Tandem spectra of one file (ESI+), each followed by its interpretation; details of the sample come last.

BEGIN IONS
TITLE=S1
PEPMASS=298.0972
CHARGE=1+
54.052 6
92.024 9 C4H2N3+
98.980 9
109.045 7
116.071 12 C5H10NO2+ loss of C6H6N4OS
119.033 8
120.078 12
127.042 12
132.886 6
136.063 100
136.933 14
137.064 7
138.055 6 C7H8NO2+ loss of C4H8N4OS
139.026 8 C4H3N4O2+ loss of C7H13NOS
164.920 9
182.911 7
216.999 9
280.844 8
END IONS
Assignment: Ion C11H16N5O3S+, likely [M+H]+ of C11H15N5O3S; structure open. Estimated probability 0.95. tR 138 s.
Ranked candidates for C11H15N5O3S [M+H]+: CC1(n2cnc3c(N)ncnc32)OC(CO)C(O)C1S 0.06; CSC1C(O)C(CO)OC1n1cnc2c(N)ncnc21 0.04; 5'-methylthioadenosine, CSCC1OC(n2cnc3c(N)ncnc32)C(O)C1O 0.03; not listed 0.87

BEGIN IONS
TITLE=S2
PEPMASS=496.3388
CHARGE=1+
86.097 6 C5H12N+
87.100 7
104.111 38
105.038 7
105.110 6
124.999 36 C2H6O4P+
140.071 7 C7H10NO2+
166.059 11
184.073 100 C5H15NO4P+
185.075 10
198.069 7
217.893 6
237.077 6
268.946 6
277.218 7
301.220 7
305.147 7
313.269 8
378.336 6
420.154 6
478.324 14
496.337 15 C24H51NO7P+ precursor
END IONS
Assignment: Ion formula C24H51NO7P+; adduct and structure open. Estimated probability 1.00. tR 382 s.

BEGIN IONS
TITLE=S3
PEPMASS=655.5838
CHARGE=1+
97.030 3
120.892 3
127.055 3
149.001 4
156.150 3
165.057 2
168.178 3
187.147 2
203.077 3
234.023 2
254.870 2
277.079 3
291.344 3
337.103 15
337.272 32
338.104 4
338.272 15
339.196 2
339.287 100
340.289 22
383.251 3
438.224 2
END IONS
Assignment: Ion formula C38H80NaO6+; adduct and structure open. Estimated probability 0.91. tR 485 s.

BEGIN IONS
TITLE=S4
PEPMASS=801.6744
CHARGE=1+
95.091 8
149.132 7 C11H17+
176.117 6
179.177 7
182.105 7
189.128 6 C13H17O+
194.028 8
201.167 8
224.019 6
256.823 9
286.076 8
287.159 8
304.801 7
368.190 6
383.334 16 C27H43O+
384.336 7
386.860 6
401.340 100 C27H45O2+
402.342 26
403.350 11
548.848 7
683.479 6
END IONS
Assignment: Ion formula C54H89O4+; adduct and structure open. Estimated probability 0.93. tR 525 s.

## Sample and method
Organism or sample type: Porites
Instrument: maXis
Study design: Coral (Porites) samples were collected to allow 3D visualization of the coral metabolome.
Material: coral tissue
Title: 3D Coral Metabolomics
